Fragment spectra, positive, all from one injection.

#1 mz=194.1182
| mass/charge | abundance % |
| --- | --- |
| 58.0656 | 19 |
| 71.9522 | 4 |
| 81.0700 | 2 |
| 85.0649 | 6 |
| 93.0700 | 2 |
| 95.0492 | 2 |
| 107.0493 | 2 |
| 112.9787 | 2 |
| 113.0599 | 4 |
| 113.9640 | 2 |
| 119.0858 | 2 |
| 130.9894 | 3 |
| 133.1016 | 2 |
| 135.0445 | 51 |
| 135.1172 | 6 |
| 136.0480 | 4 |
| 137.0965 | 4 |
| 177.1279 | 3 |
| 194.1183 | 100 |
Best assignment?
Composition C11H16NO2+; not identified further. Estimated probability 1.00. Eluted at 2.7 min.
Ranked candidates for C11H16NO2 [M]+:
30% (4-carboxyphenyl)methyl-trimethylazanium, C[N+](C)(C)Cc1ccc(C(=O)O)cc1
70% not listed
Assigned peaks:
194.1183 = C11H16NO2+ precursor
137.0965 = C9H13O+ loss of C2H3NO
135.1172 = C10H15+ loss of CHNO2
135.0445 = C8H7O2+ loss of C3H9N
133.1016 = C10H13+ loss of CH3NO2
113.0599 = C6H9O2+ loss of C5H7N
95.0492 = C6H7O+ loss of C5H9NO
93.0700 = C7H9+ loss of C4H7NO2
85.0649 = C5H9O+ loss of C6H7NO
58.0656 = C3H8N+ loss of C8H8O2

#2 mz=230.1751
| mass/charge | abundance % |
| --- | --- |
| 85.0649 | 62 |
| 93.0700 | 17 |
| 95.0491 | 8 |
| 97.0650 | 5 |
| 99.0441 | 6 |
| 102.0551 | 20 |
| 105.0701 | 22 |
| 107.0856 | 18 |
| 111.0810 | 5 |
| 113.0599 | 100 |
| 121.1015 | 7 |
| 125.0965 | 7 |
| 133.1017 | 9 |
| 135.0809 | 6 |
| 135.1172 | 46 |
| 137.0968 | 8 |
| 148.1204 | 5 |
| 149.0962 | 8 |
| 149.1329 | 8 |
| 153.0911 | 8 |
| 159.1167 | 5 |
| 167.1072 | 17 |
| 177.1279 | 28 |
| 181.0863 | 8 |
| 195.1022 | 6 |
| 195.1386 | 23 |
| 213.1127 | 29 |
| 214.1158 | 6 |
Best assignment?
Likely formula C12H20O3 ([M+NH4]+, ion C12H24NO3+). Estimated probability 0.95. Eluted at 2.7 min.
Assigned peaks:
195.1386 = C12H19O2+ loss of H2O + NH3
177.1279 = C12H17O+ loss of 2 H2O + NH3
167.1072 = C10H15O2+ loss of C2H9NO
159.1167 = C12H15+ loss of H9NO3
153.0911 = C9H13O2+ loss of C3H11NO
149.1329 = C11H17+ loss of CH7NO3
149.0962 = C10H13O+ loss of C2H11NO2
137.0968 = C9H13O+ loss of C3H11NO2
135.1172 = C10H15+ loss of C2H9NO3
135.0809 = C9H11O+ loss of C3H13NO2
133.1017 = C10H13+ loss of C2H11NO3
125.0965 = C8H13O+ loss of C4H11NO2
121.1015 = C9H13+ loss of C3H11NO3
113.0599 = C6H9O2+ loss of C6H15NO
111.0810 = C7H11O+ loss of C5H13NO2
107.0856 = C8H11+ loss of C4H13NO3
105.0701 = C8H9+ loss of C4H15NO3
99.0441 = C5H7O2+ loss of C7H17NO
97.0650 = C6H9O+ loss of C6H15NO2
95.0491 = C6H7O+ loss of C6H17NO2
93.0700 = C7H9+ loss of C5H15NO3
85.0649 = C5H9O+ loss of C7H15NO2

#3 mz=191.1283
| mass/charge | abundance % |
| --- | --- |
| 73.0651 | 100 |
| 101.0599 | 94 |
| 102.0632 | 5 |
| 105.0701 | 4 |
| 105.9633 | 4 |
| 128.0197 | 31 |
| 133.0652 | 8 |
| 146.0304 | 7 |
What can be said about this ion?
Likely formula C9H18O4 ([M+H]+, ion C9H19O4+). Estimated probability 0.96. Eluted at 2.7 min.
Ranked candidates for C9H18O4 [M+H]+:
35% 1-(1-methoxypropan-2-yloxy)propan-2-yl acetate, COCC(C)OCC(C)OC(C)=O
65% not listed
Assigned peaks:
101.0599 = C5H9O2+ loss of C4H10O2
73.0651 = C4H9O+ loss of C5H10O3

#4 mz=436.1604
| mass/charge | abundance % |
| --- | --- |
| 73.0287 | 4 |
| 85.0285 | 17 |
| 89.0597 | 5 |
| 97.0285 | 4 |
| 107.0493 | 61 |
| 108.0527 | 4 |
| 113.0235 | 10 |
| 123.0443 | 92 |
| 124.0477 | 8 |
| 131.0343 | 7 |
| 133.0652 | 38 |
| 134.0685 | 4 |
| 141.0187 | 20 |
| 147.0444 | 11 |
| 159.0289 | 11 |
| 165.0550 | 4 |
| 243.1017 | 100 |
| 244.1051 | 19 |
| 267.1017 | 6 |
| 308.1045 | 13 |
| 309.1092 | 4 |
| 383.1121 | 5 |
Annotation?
Likely formula C21H22O9 ([M+NH4]+, ion C21H26NO9+). Likely class: Isoflavonoids. Estimated probability 0.98. Eluted at 2.7 min.
Ranked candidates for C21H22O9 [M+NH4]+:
27% Equol 7-O-glucuronide, O=C(O)C1OC(Oc2ccc3c(c2)OCC(c2ccc(O)cc2)C3)C(O)C(O)C1O
9% Equol 4'-O-glucuronide, O=C(O)C1OC(Oc2ccc(C3COc4cc(O)ccc4C3)cc2)C(O)C(O)C1O
64% not listed
Assigned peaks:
383.1121 = C21H19O7+ loss of 2 H2O + NH3
308.1045 = C19H16O4+•
267.1017 = C17H15O3+ loss of C4H11NO6
243.1017 = C15H15O3+ loss of C6H11NO6
165.0550 = C9H9O3+
159.0289 = C6H7O5+
147.0444 = C9H7O2+
141.0187 = C6H5O4+
133.0652 = C9H9O+
131.0343 = C5H7O4+
123.0443 = C7H7O2+
113.0235 = C5H5O3+
107.0493 = C7H7O+
97.0285 = C5H5O2+
89.0597 = C4H9O2+
85.0285 = C4H5O2+
73.0287 = C3H5O2+

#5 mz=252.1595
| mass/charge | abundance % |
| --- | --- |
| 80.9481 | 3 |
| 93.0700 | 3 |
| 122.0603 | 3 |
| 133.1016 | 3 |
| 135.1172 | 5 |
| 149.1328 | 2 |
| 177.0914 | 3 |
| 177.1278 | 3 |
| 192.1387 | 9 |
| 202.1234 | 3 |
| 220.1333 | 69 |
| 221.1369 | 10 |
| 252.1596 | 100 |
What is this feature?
Composition C14H22NO3+; not identified further. Estimated probability 1.00. Eluted at 2.7 min.
Assigned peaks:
252.1596 = C14H22NO3+ precursor
220.1333 = C13H18NO2+ loss of CH4O
192.1387 = C12H18NO+ loss of C2H4O2
177.0914 = C11H13O2+ loss of C3H9NO
135.1172 = C10H15+ loss of C4H7NO3
122.0603 = C7H8NO+ loss of C7H14O2
93.0700 = C7H9+ loss of C7H13NO3

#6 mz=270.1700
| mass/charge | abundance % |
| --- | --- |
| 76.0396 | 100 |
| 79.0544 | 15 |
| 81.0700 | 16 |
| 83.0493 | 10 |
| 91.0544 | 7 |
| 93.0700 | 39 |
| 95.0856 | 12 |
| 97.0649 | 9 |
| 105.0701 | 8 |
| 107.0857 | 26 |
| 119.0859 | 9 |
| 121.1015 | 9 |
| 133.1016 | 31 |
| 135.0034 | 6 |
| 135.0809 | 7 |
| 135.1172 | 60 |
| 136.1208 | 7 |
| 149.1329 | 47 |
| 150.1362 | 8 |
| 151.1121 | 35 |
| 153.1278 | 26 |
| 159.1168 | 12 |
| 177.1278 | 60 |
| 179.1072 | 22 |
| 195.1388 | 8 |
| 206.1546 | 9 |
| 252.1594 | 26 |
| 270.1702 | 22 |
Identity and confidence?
Likely formula C14H23NO4 ([M+H]+, ion C14H24NO4+). Likely class: Carboxylic acids and derivatives. Estimated probability 0.71. Eluted at 2.7 min.
Ranked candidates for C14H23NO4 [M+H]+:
12% CCCCCC1C(=O)CCC1CC(=O)NCC(=O)O (in silico)
88% not listed
Assigned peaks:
270.1702 = C14H24NO4+ precursor
252.1594 = C14H22NO3+ loss of H2O
206.1546 = C13H20NO+ loss of CH2O2 + H2O
195.1388 = C12H19O2+ loss of C2H5NO2
179.1072 = C11H15O2+ loss of C3H9NO2
177.1278 = C12H17O+ loss of C2H7NO3
159.1168 = C12H15+ loss of C2H9NO4
153.1278 = C10H17O+ loss of C4H7NO3
151.1121 = C10H15O+ loss of C4H9NO3
149.1329 = C11H17+ loss of C3H7NO4
135.1172 = C10H15+ loss of C4H9NO4
135.0809 = C9H11O+ loss of C5H13NO3
133.1016 = C10H13+ loss of C4H11NO4
121.1015 = C9H13+ loss of C5H11NO4
119.0859 = C9H11+ loss of C5H13NO4
107.0857 = C8H11+ loss of C6H13NO4
105.0701 = C8H9+ loss of C6H15NO4
97.0649 = C6H9O+ loss of C8H15NO3
95.0856 = C7H11+ loss of C7H13NO4
93.0700 = C7H9+ loss of C7H15NO4
91.0544 = C7H7+ loss of C7H17NO4
83.0493 = C5H7O+ loss of C9H17NO3
81.0700 = C6H9+ loss of C8H15NO4
79.0544 = C6H7+ loss of C8H17NO4
76.0396 = C2H6NO2+ loss of C12H18O2

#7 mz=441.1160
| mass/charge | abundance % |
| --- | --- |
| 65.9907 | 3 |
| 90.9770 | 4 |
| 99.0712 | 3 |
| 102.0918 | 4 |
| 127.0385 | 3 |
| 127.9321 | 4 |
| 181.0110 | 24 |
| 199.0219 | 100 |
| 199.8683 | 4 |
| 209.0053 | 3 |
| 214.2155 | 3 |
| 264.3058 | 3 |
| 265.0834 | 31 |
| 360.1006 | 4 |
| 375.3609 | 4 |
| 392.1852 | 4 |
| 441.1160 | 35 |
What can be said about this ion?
Likely formula C21H22O9 ([M+Na]+, ion C21H22NaO9+). Estimated probability 0.96. Eluted at 2.8 min.
Ranked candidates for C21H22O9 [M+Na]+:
12% Equol 4'-O-glucuronide, O=C(O)C1OC(Oc2ccc(C3COc4cc(O)ccc4C3)cc2)C(O)C(O)C1O
10% Equol 7-O-glucuronide, O=C(O)C1OC(Oc2ccc3c(c2)OCC(c2ccc(O)cc2)C3)C(O)C(O)C1O
78% not listed
Assigned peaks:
441.1160 = C21H22NaO9+ precursor
265.0834 = C15H14NaO3+ loss of C6H8O6
199.0219 = C6H8NaO6+
181.0110 = C6H6NaO5+

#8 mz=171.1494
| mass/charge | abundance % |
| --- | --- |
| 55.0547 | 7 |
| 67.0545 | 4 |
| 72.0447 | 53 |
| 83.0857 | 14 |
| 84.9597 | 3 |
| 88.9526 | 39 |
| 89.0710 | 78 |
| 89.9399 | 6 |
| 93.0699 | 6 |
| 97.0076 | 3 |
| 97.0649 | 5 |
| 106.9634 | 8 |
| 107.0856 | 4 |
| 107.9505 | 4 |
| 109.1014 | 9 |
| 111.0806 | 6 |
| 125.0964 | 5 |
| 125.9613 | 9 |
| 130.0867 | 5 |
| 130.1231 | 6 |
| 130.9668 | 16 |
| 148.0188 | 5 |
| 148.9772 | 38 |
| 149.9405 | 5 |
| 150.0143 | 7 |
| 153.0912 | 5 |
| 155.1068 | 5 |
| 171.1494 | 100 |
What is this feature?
Composition C9H19N2O+; not identified further. Estimated probability 0.96. Eluted at 2.8 min.
Ranked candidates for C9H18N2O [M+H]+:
38% 3-Cyclohexyl-1,1-dimethylurea, CN(C)C(=O)NC1CCCCC1
62% not listed
Assigned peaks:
171.1494 = C9H19N2O+ precursor
130.1231 = C7H16NO+ loss of C2H3N
125.0964 = C8H13O+ loss of CH6N2
111.0806 = C7H11O+ loss of C2H8N2
109.1014 = C8H13+ loss of CH6N2O
107.0856 = C8H11+ loss of CH8N2O
97.0649 = C6H9O+ loss of C3H10N2
93.0699 = C7H9+ loss of C2H10N2O
89.0710 = C3H9N2O+ loss of C6H10
83.0857 = C6H11+ loss of C3H8N2O
72.0447 = C3H6NO+ loss of C6H13N
67.0545 = C5H7+ loss of C4H12N2O
55.0547 = C4H7+ loss of C5H12N2O

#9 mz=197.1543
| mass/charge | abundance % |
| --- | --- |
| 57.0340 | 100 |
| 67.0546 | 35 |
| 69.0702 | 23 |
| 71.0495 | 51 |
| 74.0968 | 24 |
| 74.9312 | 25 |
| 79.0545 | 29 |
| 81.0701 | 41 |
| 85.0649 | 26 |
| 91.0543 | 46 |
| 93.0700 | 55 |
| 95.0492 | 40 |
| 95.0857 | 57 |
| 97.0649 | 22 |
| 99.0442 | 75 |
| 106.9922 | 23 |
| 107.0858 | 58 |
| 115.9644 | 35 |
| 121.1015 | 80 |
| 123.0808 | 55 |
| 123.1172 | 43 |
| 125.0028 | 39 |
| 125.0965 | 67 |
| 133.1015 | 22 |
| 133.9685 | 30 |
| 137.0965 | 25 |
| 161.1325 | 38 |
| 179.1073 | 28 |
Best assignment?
Composition C12H21O2+; not identified further. Estimated probability 0.99. Eluted at 2.9 min.
Assigned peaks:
161.1325 = C12H17+ loss of 2 H2O
137.0965 = C9H13O+ loss of C3H8O
133.1015 = C10H13+ loss of C2H8O2
125.0965 = C8H13O+ loss of C4H8O
123.1172 = C9H15+ loss of C3H6O2
123.0808 = C8H11O+ loss of C4H10O
121.1015 = C9H13+ loss of C3H8O2
107.0858 = C8H11+ loss of C4H10O2
99.0442 = C5H7O2+ loss of C7H14
97.0649 = C6H9O+ loss of C6H12O
95.0857 = C7H11+ loss of C5H10O2
95.0492 = C6H7O+ loss of C6H14O
93.0700 = C7H9+ loss of C5H12O2
91.0543 = C7H7+ loss of C5H14O2
85.0649 = C5H9O+ loss of C7H12O
81.0701 = C6H9+ loss of C6H12O2
79.0545 = C6H7+ loss of C6H14O2
71.0495 = C4H7O+ loss of C8H14O
69.0702 = C5H9+ loss of C7H12O2
67.0546 = C5H7+ loss of C7H14O2
57.0340 = C3H5O+ loss of C9H16O

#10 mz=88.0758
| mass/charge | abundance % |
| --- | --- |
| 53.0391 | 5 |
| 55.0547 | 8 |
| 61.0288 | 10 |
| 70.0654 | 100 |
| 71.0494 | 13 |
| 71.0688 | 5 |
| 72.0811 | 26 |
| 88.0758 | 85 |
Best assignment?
Composition C4H10NO+; not identified further. Estimated probability 1.00. Eluted at 2.9 min.
Assigned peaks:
88.0758 = C4H10NO+ precursor
71.0494 = C4H7O+ loss of NH3
70.0654 = C4H8N+ loss of H2O
53.0391 = C4H5+ loss of H2O + NH3

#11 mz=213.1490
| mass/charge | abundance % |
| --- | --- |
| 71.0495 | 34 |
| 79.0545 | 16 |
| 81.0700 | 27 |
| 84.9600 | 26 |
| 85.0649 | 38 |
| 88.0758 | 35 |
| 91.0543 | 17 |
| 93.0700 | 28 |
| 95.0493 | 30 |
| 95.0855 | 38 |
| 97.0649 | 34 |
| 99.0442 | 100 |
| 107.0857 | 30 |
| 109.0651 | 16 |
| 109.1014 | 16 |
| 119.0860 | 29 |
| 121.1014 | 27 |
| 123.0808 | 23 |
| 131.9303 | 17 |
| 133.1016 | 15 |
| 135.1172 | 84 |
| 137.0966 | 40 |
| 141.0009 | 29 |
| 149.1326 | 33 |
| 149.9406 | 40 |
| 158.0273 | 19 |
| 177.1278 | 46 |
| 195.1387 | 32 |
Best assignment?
Likely formula C12H20O3 ([M+H]+, ion C12H21O3+). Estimated probability 0.95. Eluted at 2.9 min.
Ranked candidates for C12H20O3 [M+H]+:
7% CC(=O)CCCCCC(=O)CCC(C)=O (in silico)
4% dodecane-2,5,8-trione, CCCCC(=O)CCC(=O)CCC(C)=O
89% not listed
Assigned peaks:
195.1387 = C12H19O2+ loss of H2O
177.1278 = C12H17O+ loss of 2 H2O
149.1326 = C11H17+ loss of CH2O2 + H2O
137.0966 = C9H13O+ loss of C3H8O2
135.1172 = C10H15+ loss of C2H6O3
133.1016 = C10H13+ loss of C2H8O3
123.0808 = C8H11O+ loss of C4H10O2
121.1014 = C9H13+ loss of C3H8O3
119.0860 = C9H11+ loss of C3H10O3
109.1014 = C8H13+ loss of C4H8O3
109.0651 = C7H9O+ loss of C5H12O2
107.0857 = C8H11+ loss of C4H10O3
99.0442 = C5H7O2+ loss of C7H14O
97.0649 = C6H9O+ loss of C6H12O2
95.0855 = C7H11+ loss of C5H10O3
95.0493 = C6H7O+ loss of C6H14O2
93.0700 = C7H9+ loss of C5H12O3
91.0543 = C7H7+ loss of C5H14O3
85.0649 = C5H9O+ loss of C7H12O2
81.0700 = C6H9+ loss of C6H12O3
79.0545 = C6H7+ loss of C6H14O3
71.0495 = C4H7O+ loss of C8H14O2

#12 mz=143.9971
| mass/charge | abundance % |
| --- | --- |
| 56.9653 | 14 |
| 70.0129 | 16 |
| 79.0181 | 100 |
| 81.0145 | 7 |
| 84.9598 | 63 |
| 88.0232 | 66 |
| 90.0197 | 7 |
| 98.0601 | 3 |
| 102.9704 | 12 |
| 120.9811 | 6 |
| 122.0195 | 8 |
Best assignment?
No confident match or formula. Eluted at 2.9 min.

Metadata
Organism: Mus musculus
MS platform: Q Exactive
Time: 10 weeks
Material: blood plasma
Title: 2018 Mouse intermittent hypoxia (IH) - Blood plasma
